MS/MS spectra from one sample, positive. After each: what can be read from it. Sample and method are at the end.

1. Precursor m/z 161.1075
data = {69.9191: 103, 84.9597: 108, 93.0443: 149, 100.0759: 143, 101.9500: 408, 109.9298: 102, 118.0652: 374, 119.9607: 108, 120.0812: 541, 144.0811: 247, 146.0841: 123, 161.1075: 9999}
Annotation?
Ion formula C10H13N2+; adduct and structure open. Estimated probability 0.97. Eluted at 1.4 min.
Assigned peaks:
93.0443 C5H5N2+
118.0652 C8H8N+
120.0812 C8H10N+
144.0811 C10H10N+
146.0841 C9H10N2+•
161.1075 precursor

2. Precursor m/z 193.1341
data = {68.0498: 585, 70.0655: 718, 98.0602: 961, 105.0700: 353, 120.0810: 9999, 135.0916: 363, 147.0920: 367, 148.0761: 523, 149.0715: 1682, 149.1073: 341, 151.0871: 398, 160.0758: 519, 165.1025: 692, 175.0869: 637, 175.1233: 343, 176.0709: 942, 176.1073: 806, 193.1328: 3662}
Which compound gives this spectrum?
Ion formula C11H17N2O+; adduct and structure open. Estimated probability 0.91. Eluted at 1.6 min.
Assigned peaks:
68.0498 C4H6N+
70.0655 C4H8N+
98.0602 C5H8NO+
120.0810 C8H10N+
148.0761 C9H10NO+
149.0715 C8H9N2O+
165.1025 C9H13N2O+
176.1073 C11H14NO+
193.1328 precursor

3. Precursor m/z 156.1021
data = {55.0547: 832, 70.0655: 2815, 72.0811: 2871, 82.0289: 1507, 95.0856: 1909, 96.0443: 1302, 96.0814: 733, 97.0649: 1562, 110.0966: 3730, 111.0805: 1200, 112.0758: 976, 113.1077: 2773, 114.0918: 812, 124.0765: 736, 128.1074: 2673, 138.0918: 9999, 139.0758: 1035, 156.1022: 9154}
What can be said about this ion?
Ion formula C8H14NO2+; adduct and structure open. Estimated probability 1.00. Eluted at 1.4 min.
Assigned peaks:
55.0547 C4H7+
70.0655 C4H8N+
72.0811 C4H10N+
82.0289 C4H4NO+
95.0856 C7H11+
96.0443 C5H6NO+
96.0814 C6H10N+
97.0649 C6H9O+
110.0966 C7H12N+
111.0805 C7H11O+
112.0758 C6H10NO+
114.0918 C6H12NO+
124.0765 C7H10NO+
128.1074 C7H14NO+
138.0918 C8H12NO+
139.0758 C8H11O2+
156.1022 precursor

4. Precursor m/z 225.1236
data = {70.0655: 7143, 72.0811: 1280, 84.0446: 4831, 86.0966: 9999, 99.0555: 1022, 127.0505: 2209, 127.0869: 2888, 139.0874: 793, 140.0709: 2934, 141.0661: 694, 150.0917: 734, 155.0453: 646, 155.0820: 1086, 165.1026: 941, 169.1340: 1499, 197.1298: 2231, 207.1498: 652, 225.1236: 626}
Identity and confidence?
Ion formula C11H17N2O3+; adduct and structure open. Estimated probability 0.99. Eluted at 1.5 min.
Assigned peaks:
70.0655 C4H8N+
72.0811 C4H10N+
84.0446 C4H6NO+
86.0966 C5H12N+
99.0555 C4H7N2O+
127.0505 C5H7N2O2+
127.0869 C6H11N2O+
139.0874 C7H11N2O+
140.0709 C7H10NO2+
141.0661 C6H9N2O2+
150.0917 C9H12NO+
155.0453 C6H7N2O3+
155.0820 C7H11N2O2+
165.1026 C9H13N2O+
169.1340 C9H17N2O+
197.1298 C10H17N2O2+
225.1236 precursor

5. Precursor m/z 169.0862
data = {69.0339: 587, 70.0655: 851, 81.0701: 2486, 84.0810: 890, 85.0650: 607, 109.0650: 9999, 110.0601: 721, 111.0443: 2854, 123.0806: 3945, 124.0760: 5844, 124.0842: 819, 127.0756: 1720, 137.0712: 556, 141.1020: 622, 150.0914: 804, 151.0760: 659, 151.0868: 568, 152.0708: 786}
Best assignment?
Ion formula C9H13O3+; adduct and structure open. Possibly formed in the source. Estimated probability 1.00. Eluted at 1.6 min.
Assigned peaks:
69.0339 C4H5O+
81.0701 C6H9+
85.0650 C5H9O+
109.0650 C7H9O+
111.0443 C6H7O2+
123.0806 C8H11O+
127.0756 C7H11O2+
151.0760 C9H11O2+

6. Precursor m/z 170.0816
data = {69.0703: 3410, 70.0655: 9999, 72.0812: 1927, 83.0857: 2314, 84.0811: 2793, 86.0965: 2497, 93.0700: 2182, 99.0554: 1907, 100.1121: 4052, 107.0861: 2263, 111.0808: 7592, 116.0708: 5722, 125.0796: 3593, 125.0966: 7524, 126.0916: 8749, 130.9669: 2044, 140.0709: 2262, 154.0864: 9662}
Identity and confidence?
Ion formula C8H12NO3+; adduct and structure open. Estimated probability 0.99. Eluted at 1.4 min.
Assigned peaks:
69.0703 C5H9+
70.0655 C4H8N+
72.0812 C4H10N+
83.0857 C6H11+
84.0811 C5H10N+
86.0965 C5H12N+
93.0700 C7H9+
111.0808 C7H11O+
116.0708 C5H10NO2+
126.0916 C7H12NO+
140.0709 C7H10NO2+

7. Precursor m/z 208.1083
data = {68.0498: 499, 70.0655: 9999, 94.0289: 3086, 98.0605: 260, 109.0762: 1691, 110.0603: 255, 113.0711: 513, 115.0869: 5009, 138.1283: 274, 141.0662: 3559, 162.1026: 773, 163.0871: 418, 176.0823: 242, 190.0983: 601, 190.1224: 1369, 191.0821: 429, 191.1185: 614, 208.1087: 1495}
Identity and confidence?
Likely formula C10H13N3O2 ([M+H]+, ion C10H14N3O2+). Estimated probability 0.88. Eluted at 1.5 min.
Candidates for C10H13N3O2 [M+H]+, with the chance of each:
N-(2-oxopiperidin-3-yl)-1H-pyrrole-2-carboxamide, O=C(NC1CCCNC1=O)c1ccc[nH]1, p=0.35
1-(1H-pyrrole-2-carbonyl)pyrrolidine-2-carboxamide, NC(=O)C1CCCN1C(=O)c1ccc[nH]1, p=0.07
something else, p=0.58
Assigned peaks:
68.0498 C4H6N+
70.0655 C4H8N+
94.0289 C5H4NO+
109.0762 C6H9N2+
113.0711 C5H9N2O+
115.0869 C5H11N2O+
141.0662 C6H9N2O2+
162.1026 C9H12N3+
163.0871 C9H11N2O+
190.0983 C10H12N3O+
191.0821 C10H11N2O2+
208.1087 precursor

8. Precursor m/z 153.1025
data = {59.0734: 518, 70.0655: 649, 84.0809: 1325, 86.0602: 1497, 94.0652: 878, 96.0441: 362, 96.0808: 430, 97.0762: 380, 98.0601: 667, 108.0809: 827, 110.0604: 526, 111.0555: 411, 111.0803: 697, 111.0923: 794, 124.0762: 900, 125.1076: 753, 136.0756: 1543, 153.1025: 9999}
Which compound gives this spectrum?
Ion formula C8H13N2O+; adduct and structure open. Estimated probability 1.00. Eluted at 1.5 min.
Assigned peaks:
70.0655 C4H8N+
84.0809 C5H10N+
86.0602 C4H8NO+
94.0652 C6H8N+
96.0441 C5H6NO+
96.0808 C6H10N+
97.0762 C5H9N2+
98.0601 C5H8NO+
108.0809 C7H10N+
110.0604 C6H8NO+
111.0555 C5H7N2O+
111.0803 C7H11O+
111.0923 C6H11N2+
124.0762 C7H10NO+
125.1076 C7H13N2+
136.0756 C8H10NO+
153.1025 precursor

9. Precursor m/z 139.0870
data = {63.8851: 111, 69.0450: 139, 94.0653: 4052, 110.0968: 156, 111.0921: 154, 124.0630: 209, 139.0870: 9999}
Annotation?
Ion formula C7H11N2O+; adduct and structure open. Estimated probability 0.95. Eluted at 1.4 min.
Assigned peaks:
94.0653 C6H8N+
139.0870 precursor

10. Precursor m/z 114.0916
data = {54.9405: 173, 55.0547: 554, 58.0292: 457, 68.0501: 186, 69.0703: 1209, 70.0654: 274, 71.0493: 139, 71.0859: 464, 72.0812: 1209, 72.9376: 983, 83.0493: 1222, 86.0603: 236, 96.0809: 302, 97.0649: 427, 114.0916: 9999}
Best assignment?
Ion formula C6H12NO+; adduct and structure open. Estimated probability 1.00. Eluted at 1.4 min.
Assigned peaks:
55.0547 C4H7+
58.0292 C2H4NO+
68.0501 C4H6N+
69.0703 C5H9+
70.0654 C4H8N+
71.0493 C4H7O+
71.0859 C5H11+
72.0812 C4H10N+
83.0493 C5H7O+
86.0603 C4H8NO+
96.0809 C6H10N+
97.0649 C6H9O+
114.0916 precursor

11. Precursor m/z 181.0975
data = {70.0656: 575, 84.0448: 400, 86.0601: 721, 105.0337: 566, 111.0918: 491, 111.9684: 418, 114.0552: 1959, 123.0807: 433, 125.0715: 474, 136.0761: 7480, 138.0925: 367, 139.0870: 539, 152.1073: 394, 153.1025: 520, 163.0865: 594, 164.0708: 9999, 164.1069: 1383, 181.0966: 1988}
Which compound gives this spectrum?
Ion formula C9H13N2O2+; adduct and structure open. Estimated probability 1.00. Eluted at 1.7 min.
Assigned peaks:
70.0656 C4H8N+
84.0448 C4H6NO+
86.0601 C4H8NO+
105.0337 C7H5O+
111.0918 C6H11N2+
114.0552 C5H8NO2+
123.0807 C8H11O+
125.0715 C6H9N2O+
136.0761 C8H10NO+
139.0870 C7H11N2O+
153.1025 C8H13N2O+
163.0865 C9H11N2O+
164.0708 C9H10NO2+
181.0966 precursor

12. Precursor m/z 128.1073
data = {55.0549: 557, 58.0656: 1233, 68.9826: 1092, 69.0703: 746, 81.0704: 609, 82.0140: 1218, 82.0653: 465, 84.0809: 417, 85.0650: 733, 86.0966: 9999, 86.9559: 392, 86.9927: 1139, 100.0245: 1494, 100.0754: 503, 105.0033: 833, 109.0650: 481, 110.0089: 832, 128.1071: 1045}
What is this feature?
Ion formula C7H14NO+; adduct and structure open. Possibly formed in the source. Estimated probability 0.91. Eluted at 1.5 min.
Assigned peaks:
55.0549 C4H7+
58.0656 C3H8N+
69.0703 C5H9+
81.0704 C6H9+
82.0653 C5H8N+
84.0809 C5H10N+
85.0650 C5H9O+
86.0966 C5H12N+
100.0754 C5H10NO+
128.1071 precursor

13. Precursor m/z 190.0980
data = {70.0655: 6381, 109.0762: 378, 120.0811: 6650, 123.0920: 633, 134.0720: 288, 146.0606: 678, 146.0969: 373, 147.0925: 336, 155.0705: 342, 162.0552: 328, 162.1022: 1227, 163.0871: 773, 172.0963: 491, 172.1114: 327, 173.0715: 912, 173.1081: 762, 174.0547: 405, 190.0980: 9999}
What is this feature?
Ion formula C10H12N3O+; adduct and structure open. Estimated probability 0.90. Eluted at 1.4 min.
Assigned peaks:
70.0655 C4H8N+
109.0762 C6H9N2+
120.0811 C8H10N+
123.0920 C7H11N2+
134.0720 C7H8N3+
146.0606 C9H8NO+
147.0925 C9H11N2+
162.1022 C9H12N3+
163.0871 C9H11N2O+
173.0715 C10H9N2O+
190.0980 precursor

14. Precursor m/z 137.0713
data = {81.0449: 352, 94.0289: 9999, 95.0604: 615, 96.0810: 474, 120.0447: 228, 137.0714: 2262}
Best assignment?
Ion formula C7H9N2O+; adduct and structure open. Estimated probability 0.98. Eluted at 1.5 min.
Assigned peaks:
94.0289 C5H4NO+
95.0604 C5H7N2+
137.0714 precursor

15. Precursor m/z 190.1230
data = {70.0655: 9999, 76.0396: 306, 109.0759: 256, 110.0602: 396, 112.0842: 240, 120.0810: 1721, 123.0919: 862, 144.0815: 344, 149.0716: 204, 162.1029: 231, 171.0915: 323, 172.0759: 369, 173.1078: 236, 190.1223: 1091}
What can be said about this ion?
Ion formula C12H16NO+; adduct and structure open. Estimated probability 0.92. Eluted at 1.6 min.
Assigned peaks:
70.0655 C4H8N+
120.0810 C8H10N+
190.1223 precursor

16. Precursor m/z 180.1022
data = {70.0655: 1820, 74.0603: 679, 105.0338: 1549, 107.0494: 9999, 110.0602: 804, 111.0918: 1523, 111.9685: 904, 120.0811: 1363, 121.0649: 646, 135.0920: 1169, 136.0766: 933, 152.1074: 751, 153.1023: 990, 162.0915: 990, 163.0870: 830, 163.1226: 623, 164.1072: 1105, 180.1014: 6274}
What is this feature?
Ion formula C10H14NO2+; adduct and structure open. Estimated probability 1.00. Eluted at 1.5 min.
Assigned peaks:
70.0655 C4H8N+
74.0603 C3H8NO+
105.0338 C7H5O+
107.0494 C7H7O+
110.0602 C6H8NO+
120.0811 C8H10N+
121.0649 C8H9O+
136.0766 C8H10NO+
152.1074 C9H14NO+
162.0915 C10H12NO+
180.1014 precursor

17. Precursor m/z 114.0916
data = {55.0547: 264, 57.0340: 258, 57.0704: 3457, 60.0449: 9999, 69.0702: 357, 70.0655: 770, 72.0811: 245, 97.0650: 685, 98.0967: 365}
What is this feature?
Ion formula C6H12NO+; adduct and structure open. Estimated probability 1.00. Eluted at 1.5 min.
Assigned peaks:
57.0704 C4H9+
60.0449 C2H6NO+
70.0655 C4H8N+
97.0650 C6H9O+

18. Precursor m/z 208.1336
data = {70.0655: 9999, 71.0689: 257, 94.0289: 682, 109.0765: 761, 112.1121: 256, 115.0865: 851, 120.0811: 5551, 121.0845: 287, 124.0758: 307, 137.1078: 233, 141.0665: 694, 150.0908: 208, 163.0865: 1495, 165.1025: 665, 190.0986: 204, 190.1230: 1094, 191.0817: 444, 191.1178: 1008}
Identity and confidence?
Ion formula C12H18NO2+; adduct and structure open. Estimated probability 0.99. Eluted at 1.6 min.
Assigned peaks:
70.0655 C4H8N+
94.0289 C5H4NO+
120.0811 C8H10N+
190.1230 C12H16NO+

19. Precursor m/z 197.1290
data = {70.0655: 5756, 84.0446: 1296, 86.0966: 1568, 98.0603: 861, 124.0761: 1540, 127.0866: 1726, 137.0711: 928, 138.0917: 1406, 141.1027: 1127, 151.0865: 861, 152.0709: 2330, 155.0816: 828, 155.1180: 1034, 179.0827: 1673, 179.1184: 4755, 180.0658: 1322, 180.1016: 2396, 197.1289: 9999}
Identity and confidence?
Ion formula C10H17N2O2+; adduct and structure open. Estimated probability 0.99. Eluted at 1.4 min.
Assigned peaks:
70.0655 C4H8N+
84.0446 C4H6NO+
86.0966 C5H12N+
98.0603 C5H8NO+
124.0761 C7H10NO+
127.0866 C6H11N2O+
137.0711 C7H9N2O+
138.0917 C8H12NO+
141.1027 C7H13N2O+
151.0865 C8H11N2O+
152.0709 C8H10NO2+
155.0816 C7H11N2O2+
155.1180 C8H15N2O+
179.1184 C10H15N2O+
180.1016 C10H14NO2+
197.1289 precursor

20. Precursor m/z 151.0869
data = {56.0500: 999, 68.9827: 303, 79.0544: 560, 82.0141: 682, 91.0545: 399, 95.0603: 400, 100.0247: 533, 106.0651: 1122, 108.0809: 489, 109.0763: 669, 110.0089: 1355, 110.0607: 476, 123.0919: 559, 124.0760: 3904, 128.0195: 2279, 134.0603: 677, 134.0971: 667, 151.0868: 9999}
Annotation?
Ion formula C8H11N2O+; adduct and structure open. Estimated probability 0.96. Eluted at 1.5 min.
Assigned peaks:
56.0500 C3H6N+
79.0544 C6H7+
91.0545 C7H7+
95.0603 C5H7N2+
106.0651 C7H8N+
108.0809 C7H10N+
109.0763 C6H9N2+
110.0607 C6H8NO+
123.0919 C7H11N2+
124.0760 C7H10NO+
134.0603 C8H8NO+
151.0868 precursor

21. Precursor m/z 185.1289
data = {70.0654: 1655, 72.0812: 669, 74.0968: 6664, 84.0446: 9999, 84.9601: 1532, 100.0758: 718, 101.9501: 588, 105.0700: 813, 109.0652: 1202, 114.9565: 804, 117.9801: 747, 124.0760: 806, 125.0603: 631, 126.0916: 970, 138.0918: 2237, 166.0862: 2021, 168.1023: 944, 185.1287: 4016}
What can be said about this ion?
Ion formula C9H17N2O2+; adduct and structure open. Class: Carboxylic acids and derivatives. Estimated probability 0.98. Eluted at 1.6 min.
Assigned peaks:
70.0654 C4H8N+
72.0812 C4H10N+
74.0968 C4H12N+
84.0446 C4H6NO+
100.0758 C5H10NO+
105.0700 C8H9+
109.0652 C7H9O+
124.0760 C7H10NO+
125.0603 C7H9O2+
126.0916 C7H12NO+
138.0918 C8H12NO+
168.1023 C9H14NO2+
185.1287 precursor

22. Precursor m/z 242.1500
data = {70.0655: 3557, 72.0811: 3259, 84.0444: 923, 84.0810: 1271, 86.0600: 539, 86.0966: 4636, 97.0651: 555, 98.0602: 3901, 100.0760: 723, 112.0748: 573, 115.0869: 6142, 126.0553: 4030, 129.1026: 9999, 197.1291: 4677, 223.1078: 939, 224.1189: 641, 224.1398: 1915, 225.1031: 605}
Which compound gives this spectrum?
Ion formula C11H20N3O3+; adduct and structure open. Class: Carboxylic acids and derivatives. Estimated probability 0.98. Eluted at 1.6 min.
Candidates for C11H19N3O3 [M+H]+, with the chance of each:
CC(C)CC1NC(=O)C(CCC(N)=O)NC1=O, p=0.12
something else, p=0.88
Assigned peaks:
70.0655 C4H8N+
72.0811 C4H10N+
84.0444 C4H6NO+
84.0810 C5H10N+
86.0600 C4H8NO+
86.0966 C5H12N+
97.0651 C6H9O+
98.0602 C5H8NO+
100.0760 C5H10NO+
115.0869 C5H11N2O+
126.0553 C6H8NO2+
129.1026 C6H13N2O+
197.1291 C10H17N2O2+
224.1398 C11H18N3O2+

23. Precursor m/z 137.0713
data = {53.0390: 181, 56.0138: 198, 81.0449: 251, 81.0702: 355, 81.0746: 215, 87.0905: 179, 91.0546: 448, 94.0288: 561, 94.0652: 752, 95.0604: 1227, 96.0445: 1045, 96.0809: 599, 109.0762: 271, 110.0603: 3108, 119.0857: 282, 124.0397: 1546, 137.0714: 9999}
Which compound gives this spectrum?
Ion formula C7H9N2O+; adduct and structure open. Estimated probability 0.98. Eluted at 1.7 min.
Assigned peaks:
53.0390 C4H5+
56.0138 C2H2NO+
81.0449 C4H5N2+
81.0702 C6H9+
94.0288 C5H4NO+
94.0652 C6H8N+
95.0604 C5H7N2+
96.0445 C5H6NO+
109.0762 C6H9N2+
110.0603 C6H8NO+
137.0714 precursor

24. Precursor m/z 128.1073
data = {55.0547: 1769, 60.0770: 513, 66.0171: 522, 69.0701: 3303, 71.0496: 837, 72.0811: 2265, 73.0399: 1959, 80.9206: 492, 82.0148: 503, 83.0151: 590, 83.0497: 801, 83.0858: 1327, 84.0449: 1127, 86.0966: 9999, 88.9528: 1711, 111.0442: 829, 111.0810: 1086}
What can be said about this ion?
Ion formula C7H14NO+; adduct and structure open. Possibly formed in the source. Estimated probability 0.99. Eluted at 1.6 min.
Assigned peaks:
55.0547 C4H7+
69.0701 C5H9+
71.0496 C4H7O+
72.0811 C4H10N+
83.0497 C5H7O+
83.0858 C6H11+
84.0449 C4H6NO+
86.0966 C5H12N+
111.0810 C7H11O+

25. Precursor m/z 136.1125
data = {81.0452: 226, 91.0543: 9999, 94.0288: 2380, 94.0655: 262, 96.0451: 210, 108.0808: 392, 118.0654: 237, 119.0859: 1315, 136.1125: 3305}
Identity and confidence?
Ion formula C9H14N+; adduct and structure open. Class: Benzene and substituted derivatives. Estimated probability 1.00. Eluted at 1.6 min.
Assigned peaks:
91.0543 C7H7+
119.0859 C9H11+
136.1125 precursor

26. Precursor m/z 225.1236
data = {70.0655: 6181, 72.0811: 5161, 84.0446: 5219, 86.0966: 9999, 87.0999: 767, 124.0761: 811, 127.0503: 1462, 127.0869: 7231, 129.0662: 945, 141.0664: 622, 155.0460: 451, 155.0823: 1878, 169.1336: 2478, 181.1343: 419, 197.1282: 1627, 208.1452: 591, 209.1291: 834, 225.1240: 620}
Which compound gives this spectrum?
Ion formula C11H17N2O3+; adduct and structure open. Estimated probability 0.99. Eluted at 1.5 min.
Assigned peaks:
70.0655 C4H8N+
72.0811 C4H10N+
84.0446 C4H6NO+
86.0966 C5H12N+
124.0761 C7H10NO+
127.0503 C5H7N2O2+
127.0869 C6H11N2O+
129.0662 C5H9N2O2+
141.0664 C6H9N2O2+
155.0460 C6H7N2O3+
155.0823 C7H11N2O2+
169.1336 C9H17N2O+
181.1343 C10H17N2O+
197.1282 C10H17N2O2+
225.1240 precursor

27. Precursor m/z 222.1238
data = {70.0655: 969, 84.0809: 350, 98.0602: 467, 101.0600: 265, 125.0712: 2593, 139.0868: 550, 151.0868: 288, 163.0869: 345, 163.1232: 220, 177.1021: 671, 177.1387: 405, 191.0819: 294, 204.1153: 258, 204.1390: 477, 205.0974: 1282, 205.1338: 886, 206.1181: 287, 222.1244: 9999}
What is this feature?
Ion formula C11H16N3O2+; adduct and structure open. Estimated probability 1.00. Eluted at 1.6 min.
Assigned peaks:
70.0655 C4H8N+
84.0809 C5H10N+
98.0602 C5H8NO+
101.0600 C5H9O2+
125.0712 C6H9N2O+
139.0868 C7H11N2O+
151.0868 C8H11N2O+
163.0869 C9H11N2O+
163.1232 C10H15N2+
177.1021 C10H13N2O+
191.0819 C10H11N2O2+
205.0974 C11H13N2O2+
222.1244 precursor

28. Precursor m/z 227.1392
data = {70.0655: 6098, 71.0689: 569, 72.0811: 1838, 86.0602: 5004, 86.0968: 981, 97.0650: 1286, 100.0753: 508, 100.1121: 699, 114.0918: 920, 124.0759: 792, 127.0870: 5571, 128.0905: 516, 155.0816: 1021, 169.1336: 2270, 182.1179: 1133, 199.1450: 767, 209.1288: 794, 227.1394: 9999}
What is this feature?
Likely formula C11H18N2O3 ([M+H]+, ion C11H19N2O3+). Class: Carboxylic acids and derivatives. Estimated probability 0.91. Eluted at 1.4 min.
Assigned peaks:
70.0655 C4H8N+
72.0811 C4H10N+
86.0602 C4H8NO+
86.0968 C5H12N+
97.0650 C6H9O+
100.0753 C5H10NO+
100.1121 C6H14N+
114.0918 C6H12NO+
124.0759 C7H10NO+
127.0870 C6H11N2O+
155.0816 C7H11N2O2+
169.1336 C9H17N2O+
182.1179 C10H16NO2+
199.1450 C10H19N2O2+
209.1288 C11H17N2O2+
227.1394 precursor

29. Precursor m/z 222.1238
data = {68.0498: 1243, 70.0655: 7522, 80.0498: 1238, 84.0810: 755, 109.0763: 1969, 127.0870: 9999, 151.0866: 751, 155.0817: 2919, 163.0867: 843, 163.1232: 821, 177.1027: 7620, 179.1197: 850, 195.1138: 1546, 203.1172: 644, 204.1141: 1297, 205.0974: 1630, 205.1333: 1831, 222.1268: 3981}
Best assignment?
Ion formula C11H16N3O2+; adduct and structure open. Class: Carboxylic acids and derivatives. Estimated probability 0.97. Eluted at 1.4 min.
Assigned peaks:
68.0498 C4H6N+
70.0655 C4H8N+
80.0498 C5H6N+
84.0810 C5H10N+
109.0763 C6H9N2+
127.0870 C6H11N2O+
151.0866 C8H11N2O+
155.0817 C7H11N2O2+
163.0867 C9H11N2O+
163.1232 C10H15N2+
177.1027 C10H13N2O+
195.1138 C10H15N2O2+
204.1141 C11H14N3O+
205.0974 C11H13N2O2+
222.1268 precursor

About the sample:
Organism or sample type: Homo sapiens
Mass spectrometer: Q Exactive
Method: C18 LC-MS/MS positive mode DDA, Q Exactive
Treatment: hydrogen peroxide bleaching
Material: tooth crown (enamel and dentin)
Dataset: phase 3 300 human teeth samples
